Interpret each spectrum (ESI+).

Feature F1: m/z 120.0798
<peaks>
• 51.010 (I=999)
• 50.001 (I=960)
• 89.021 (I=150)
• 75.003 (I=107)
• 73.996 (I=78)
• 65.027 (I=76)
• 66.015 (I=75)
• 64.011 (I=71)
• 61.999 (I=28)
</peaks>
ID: Ion formula C8H10N+; adduct and structure open. RT = 92 s.
Peak assignments: m/z 50.001 C3N+ loss of C5H10

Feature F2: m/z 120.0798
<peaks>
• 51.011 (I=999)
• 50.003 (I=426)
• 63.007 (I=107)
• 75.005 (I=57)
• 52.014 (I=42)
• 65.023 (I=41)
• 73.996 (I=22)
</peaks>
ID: Ion formula C8H10N+; adduct and structure open. RT = 92 s.
Peak assignments: m/z 50.003 C3N+ loss of C5H10

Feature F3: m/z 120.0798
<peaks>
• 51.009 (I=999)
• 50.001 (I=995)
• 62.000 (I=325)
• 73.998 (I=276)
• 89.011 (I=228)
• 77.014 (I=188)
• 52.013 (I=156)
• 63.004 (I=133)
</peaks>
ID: Ion formula C8H10N+; adduct and structure open. RT = 93 s.
Peak assignments: m/z 50.001 C3N+ loss of C5H10

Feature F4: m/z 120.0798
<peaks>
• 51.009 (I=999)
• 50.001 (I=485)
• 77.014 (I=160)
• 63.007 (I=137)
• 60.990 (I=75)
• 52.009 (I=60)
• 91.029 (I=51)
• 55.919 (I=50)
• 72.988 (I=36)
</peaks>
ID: Ion formula C8H10N+; adduct and structure open. RT = 94 s.
Peak assignments: m/z 50.001 C3N+ loss of C5H10

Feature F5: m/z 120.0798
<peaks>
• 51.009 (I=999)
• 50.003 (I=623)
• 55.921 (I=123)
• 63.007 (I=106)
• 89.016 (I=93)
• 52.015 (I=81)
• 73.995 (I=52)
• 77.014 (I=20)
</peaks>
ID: Ion formula C8H10N+; adduct and structure open. RT = 94 s.
Peak assignments: m/z 50.003 C3N+ loss of C5H10

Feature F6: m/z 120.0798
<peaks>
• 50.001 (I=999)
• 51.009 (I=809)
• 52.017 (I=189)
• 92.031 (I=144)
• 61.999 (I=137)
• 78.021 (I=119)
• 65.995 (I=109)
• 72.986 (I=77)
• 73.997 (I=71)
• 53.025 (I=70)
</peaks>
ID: Ion formula C8H10N+; adduct and structure open. RT = 101 s.
Peak assignments: m/z 50.001 C3N+ loss of C5H10; m/z 52.017 C3H2N+ loss of C5H8

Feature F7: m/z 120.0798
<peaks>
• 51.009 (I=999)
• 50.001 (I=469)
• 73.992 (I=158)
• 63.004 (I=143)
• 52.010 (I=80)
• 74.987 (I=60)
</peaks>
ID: Ion formula C8H10N+; adduct and structure open. RT = 102 s.
Peak assignments: m/z 50.001 C3N+ loss of C5H10

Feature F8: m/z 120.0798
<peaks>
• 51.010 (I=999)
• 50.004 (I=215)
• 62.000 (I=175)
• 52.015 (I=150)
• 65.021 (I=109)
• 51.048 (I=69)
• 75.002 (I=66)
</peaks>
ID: Ion formula C8H10N+; adduct and structure open. RT = 103 s.
Peak assignments: m/z 50.004 C3N+ loss of C5H10

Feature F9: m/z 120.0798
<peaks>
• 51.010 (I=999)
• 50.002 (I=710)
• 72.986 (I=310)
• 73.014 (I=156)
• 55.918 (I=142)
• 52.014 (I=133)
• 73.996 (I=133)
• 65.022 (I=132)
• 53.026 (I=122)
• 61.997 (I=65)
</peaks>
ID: Ion formula C8H10N+; adduct and structure open. RT = 103 s.
Peak assignments: m/z 50.002 C3N+ loss of C5H10

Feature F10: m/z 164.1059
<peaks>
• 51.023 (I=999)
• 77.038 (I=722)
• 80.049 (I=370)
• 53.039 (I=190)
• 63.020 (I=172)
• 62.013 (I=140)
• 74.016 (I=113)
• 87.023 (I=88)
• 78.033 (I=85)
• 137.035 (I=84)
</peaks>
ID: Ion C10H14NO+, likely [M+H]+ of C10H13NO; structure open. RT = 106 s.
Peak assignments: m/z 51.023 C4H3+; m/z 53.039 C4H5+; m/z 77.038 C6H5+ loss of C4H9NO; m/z 78.033 C5H4N+ loss of C5H10O; m/z 80.049 C5H6N+ loss of C5H8O

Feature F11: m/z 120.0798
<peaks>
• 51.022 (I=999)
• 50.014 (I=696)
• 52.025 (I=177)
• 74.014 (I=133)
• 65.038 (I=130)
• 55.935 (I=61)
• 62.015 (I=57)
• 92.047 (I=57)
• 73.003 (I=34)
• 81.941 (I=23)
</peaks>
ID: Ion formula C8H10N+; adduct and structure open. RT = 107 s.
Peak assignments: m/z 51.022 C4H3+ loss of C4H7N; m/z 65.038 C5H5+ loss of C3H5N

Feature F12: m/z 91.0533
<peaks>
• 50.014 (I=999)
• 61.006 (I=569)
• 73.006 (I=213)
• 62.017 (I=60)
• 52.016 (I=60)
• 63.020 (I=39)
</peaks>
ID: Tentative composition C7H7+. RT = 111 s

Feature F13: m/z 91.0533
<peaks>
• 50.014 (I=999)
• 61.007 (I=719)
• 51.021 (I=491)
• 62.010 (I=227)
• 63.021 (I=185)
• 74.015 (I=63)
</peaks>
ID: Tentative composition C7H7+. RT = 115 s.
Peak assignments: m/z 51.021 C4H3+ loss of C3H4; m/z 63.021 C5H3+ loss of C2H4

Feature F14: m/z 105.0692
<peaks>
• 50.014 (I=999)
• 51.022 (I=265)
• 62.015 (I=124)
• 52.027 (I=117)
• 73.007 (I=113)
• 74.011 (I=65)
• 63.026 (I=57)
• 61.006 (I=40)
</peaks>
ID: Ion formula C8H9+; adduct and structure open. RT = 118 s.
Peak assignments: m/z 51.022 C4H3+ loss of C4H6

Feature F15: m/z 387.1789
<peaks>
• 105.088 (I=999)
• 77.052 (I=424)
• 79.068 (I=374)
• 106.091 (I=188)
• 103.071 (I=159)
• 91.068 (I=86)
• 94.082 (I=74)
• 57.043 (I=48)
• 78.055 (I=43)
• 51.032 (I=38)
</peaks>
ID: No confident match or formula. RT = 126 s

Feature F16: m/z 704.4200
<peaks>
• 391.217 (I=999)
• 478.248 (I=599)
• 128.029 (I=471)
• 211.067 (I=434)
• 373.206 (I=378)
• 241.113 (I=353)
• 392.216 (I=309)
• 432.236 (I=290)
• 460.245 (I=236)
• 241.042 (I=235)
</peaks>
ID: Unassigned. RT = 146 s

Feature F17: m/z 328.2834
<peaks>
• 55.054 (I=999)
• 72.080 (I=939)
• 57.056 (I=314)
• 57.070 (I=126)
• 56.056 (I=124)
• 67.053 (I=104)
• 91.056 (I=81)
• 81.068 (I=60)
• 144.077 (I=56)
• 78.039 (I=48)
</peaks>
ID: Ion formula C19H38NO3+; adduct and structure open. Likely class: Carboxylic acids and derivatives. RT = 159 s.
Peak assignments: m/z 55.054 C4H7+; m/z 57.070 C4H9+; m/z 67.053 C5H7+; m/z 72.080 C4H10N+
Possible structures for C19H37NO3 [M+H]+ (probability): Val-C14:0, CCCCCCCCCCCCCC(=O)NC(C(=O)O)C(C)C (0.20); other (0.80)

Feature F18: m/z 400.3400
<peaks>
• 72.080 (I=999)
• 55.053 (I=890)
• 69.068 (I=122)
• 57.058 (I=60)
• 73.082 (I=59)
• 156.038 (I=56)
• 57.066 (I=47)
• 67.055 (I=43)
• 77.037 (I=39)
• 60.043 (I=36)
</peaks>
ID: Ion formula C23H46NO4+; adduct and structure open. Likely class: Carboxylic acids and derivatives. RT = 167 s.
Peak assignments: m/z 55.053 C4H7+; m/z 67.055 C5H7+; m/z 69.068 C5H9+; m/z 72.080 C4H10N+

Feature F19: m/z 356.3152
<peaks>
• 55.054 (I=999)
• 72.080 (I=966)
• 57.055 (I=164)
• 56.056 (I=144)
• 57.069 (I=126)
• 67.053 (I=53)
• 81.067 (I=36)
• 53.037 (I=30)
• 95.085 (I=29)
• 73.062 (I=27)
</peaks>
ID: Ion C21H42NO3+, likely [M+H]+ of C21H41NO3; structure open. Likely class: Carboxylic acids and derivatives. RT = 168 s.
Peak assignments: m/z 55.054 C4H7+; m/z 57.069 C4H9+; m/z 67.053 C5H7+; m/z 72.080 C4H10N+

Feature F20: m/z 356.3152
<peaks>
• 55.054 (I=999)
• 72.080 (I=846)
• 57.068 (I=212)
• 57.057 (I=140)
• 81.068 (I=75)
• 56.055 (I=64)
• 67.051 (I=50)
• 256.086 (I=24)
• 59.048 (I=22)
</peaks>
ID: Ion C21H42NO3+, likely [M+H]+ of C21H41NO3; structure open. Likely class: Carboxylic acids and derivatives. RT = 169 s.
Peak assignments: m/z 55.054 C4H7+; m/z 57.068 C4H9+; m/z 72.080 C4H10N+; m/z 81.068 C6H9+

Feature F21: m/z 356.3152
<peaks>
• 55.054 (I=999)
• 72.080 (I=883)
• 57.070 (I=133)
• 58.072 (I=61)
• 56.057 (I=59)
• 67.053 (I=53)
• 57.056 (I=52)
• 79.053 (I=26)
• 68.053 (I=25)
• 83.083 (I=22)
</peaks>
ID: Ion C21H42NO3+, likely [M+H]+ of C21H41NO3; structure open. Likely class: Carboxylic acids and derivatives. RT = 171 s.
Peak assignments: m/z 55.054 C4H7+; m/z 57.070 C4H9+; m/z 67.053 C5H7+; m/z 72.080 C4H10N+

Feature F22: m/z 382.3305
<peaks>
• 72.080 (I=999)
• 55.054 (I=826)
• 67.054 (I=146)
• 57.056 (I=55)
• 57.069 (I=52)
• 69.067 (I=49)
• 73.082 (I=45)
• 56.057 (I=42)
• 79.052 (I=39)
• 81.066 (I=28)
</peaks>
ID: Ion C23H44NO3+, likely [M+H]+ of C23H43NO3; structure open. Likely class: Carboxylic acids and derivatives. RT = 171 s.
Peak assignments: m/z 55.054 C4H7+; m/z 57.069 C4H9+; m/z 67.054 C5H7+; m/z 72.080 C4H10N+

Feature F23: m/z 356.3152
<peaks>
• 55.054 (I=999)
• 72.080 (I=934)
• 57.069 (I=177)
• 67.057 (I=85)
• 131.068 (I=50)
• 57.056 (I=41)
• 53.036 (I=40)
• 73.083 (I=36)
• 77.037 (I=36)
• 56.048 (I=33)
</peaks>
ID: Ion C21H42NO3+, likely [M+H]+ of C21H41NO3; structure open. Likely class: Carboxylic acids and derivatives. RT = 171 s.
Peak assignments: m/z 55.054 C4H7+; m/z 57.069 C4H9+; m/z 72.080 C4H10N+

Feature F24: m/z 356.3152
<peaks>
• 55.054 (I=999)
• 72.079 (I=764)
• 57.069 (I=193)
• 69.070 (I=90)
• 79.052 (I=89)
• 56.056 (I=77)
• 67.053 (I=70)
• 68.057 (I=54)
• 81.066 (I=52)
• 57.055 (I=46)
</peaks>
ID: Ion C21H42NO3+, likely [M+H]+ of C21H41NO3; structure open. Likely class: Carboxylic acids and derivatives. RT = 172 s.
Peak assignments: m/z 55.054 C4H7+; m/z 57.069 C4H9+; m/z 67.053 C5H7+; m/z 69.070 C5H9+; m/z 72.079 C4H10N+; m/z 79.052 C6H7+

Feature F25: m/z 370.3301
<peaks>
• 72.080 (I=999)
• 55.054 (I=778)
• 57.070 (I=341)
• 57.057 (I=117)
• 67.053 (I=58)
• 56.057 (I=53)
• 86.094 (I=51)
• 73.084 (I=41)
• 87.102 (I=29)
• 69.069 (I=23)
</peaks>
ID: Ion C22H44NO3+, likely [M+H]+ of C22H43NO3; structure open. Likely class: Carboxylic acids and derivatives. RT = 174 s.
Peak assignments: m/z 55.054 C4H7+; m/z 57.070 C4H9+; m/z 67.053 C5H7+; m/z 72.080 C4H10N+

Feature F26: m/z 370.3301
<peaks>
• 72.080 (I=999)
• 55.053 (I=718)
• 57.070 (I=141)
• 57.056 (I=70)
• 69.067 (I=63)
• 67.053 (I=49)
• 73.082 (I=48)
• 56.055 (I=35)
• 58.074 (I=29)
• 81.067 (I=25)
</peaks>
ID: Ion C22H44NO3+, likely [M+H]+ of C22H43NO3; structure open. Likely class: Carboxylic acids and derivatives. RT = 174 s.
Peak assignments: m/z 55.053 C4H7+; m/z 57.070 C4H9+; m/z 67.053 C5H7+; m/z 72.080 C4H10N+

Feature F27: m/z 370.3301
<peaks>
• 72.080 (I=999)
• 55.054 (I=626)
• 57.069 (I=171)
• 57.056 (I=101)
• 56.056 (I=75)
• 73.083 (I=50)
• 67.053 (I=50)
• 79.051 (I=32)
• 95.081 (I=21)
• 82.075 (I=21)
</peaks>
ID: Ion C22H44NO3+, likely [M+H]+ of C22H43NO3; structure open. Likely class: Carboxylic acids and derivatives. RT = 175 s.
Peak assignments: m/z 55.054 C4H7+; m/z 57.069 C4H9+; m/z 67.053 C5H7+; m/z 72.080 C4H10N+

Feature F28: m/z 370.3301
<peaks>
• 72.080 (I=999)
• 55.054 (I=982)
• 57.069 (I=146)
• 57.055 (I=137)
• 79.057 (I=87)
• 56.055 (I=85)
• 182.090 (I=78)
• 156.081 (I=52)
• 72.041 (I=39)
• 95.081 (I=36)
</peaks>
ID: Ion C22H44NO3+, likely [M+H]+ of C22H43NO3; structure open. Likely class: Carboxylic acids and derivatives. RT = 175 s.
Peak assignments: m/z 55.054 C4H7+; m/z 57.069 C4H9+; m/z 72.080 C4H10N+

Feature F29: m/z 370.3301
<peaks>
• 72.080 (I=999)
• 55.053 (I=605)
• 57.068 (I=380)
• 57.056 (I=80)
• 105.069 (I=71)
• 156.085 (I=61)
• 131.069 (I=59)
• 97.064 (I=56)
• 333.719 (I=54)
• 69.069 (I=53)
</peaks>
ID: Ion C22H44NO3+, likely [M+H]+ of C22H43NO3; structure open. Likely class: Carboxylic acids and derivatives. RT = 176 s.
Peak assignments: m/z 55.053 C4H7+; m/z 69.069 C5H9+; m/z 72.080 C4H10N+; m/z 97.064 C6H9O+; m/z 105.069 C8H9+; m/z 131.069 C6H11O3+

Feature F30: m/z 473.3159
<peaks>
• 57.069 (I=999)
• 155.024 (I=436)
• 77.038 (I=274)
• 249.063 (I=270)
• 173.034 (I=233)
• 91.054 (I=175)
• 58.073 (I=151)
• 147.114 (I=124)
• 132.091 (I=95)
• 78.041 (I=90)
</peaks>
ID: Ion formula C29H46O3P+; adduct and structure open. Likely class: Benzene and substituted derivatives. RT = 190 s.
Peak assignments: m/z 57.069 C4H9+; m/z 77.038 C6H5+; m/z 91.054 C7H7+; m/z 173.034 C7H10O3P+

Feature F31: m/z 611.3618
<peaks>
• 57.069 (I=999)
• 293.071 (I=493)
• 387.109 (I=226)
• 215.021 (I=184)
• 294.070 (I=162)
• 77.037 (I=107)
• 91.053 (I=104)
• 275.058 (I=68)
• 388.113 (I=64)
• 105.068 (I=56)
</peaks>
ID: Ion C40H52O3P+, likely [M+H]+ of C40H51O3P; structure open. Likely class: Benzene and substituted derivatives. RT = 201 s.
Peak assignments: m/z 57.069 C4H9+; m/z 77.037 C6H5+; m/z 91.053 C7H7+; m/z 105.068 C8H9+; m/z 387.109 C24H20O3P+
Possible structures for C40H51O3P [M+H]+ (probability): CC(C)(C)c1ccc(OP(=O)(Oc2ccc(C(C)(C)C)cc2C(C)(C)C)c2ccc(-c3ccccc3)cc2)c(C(C)(C)C)c1 (0.07); CC(C)(C)c1ccc(OP(Oc2ccccc2-c2ccccc2)Oc2ccc(C(C)(C)C)cc2C(C)(C)C)c(C(C)(C)C)c1 (in silico) (0.05); CC(C)(C)c1ccc(OP(Oc2ccc(-c3ccccc3)cc2)Oc2ccc(C(C)(C)C)cc2C(C)(C)C)c(C(C)(C)C)c1 (in silico) (0.03); other (0.85)

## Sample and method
Organism or sample type: Antarctic bacteria
Acquired on: Agilent QTOF
Treatment: lipopolysaccharide (LPS)
Medium: M2
Dataset: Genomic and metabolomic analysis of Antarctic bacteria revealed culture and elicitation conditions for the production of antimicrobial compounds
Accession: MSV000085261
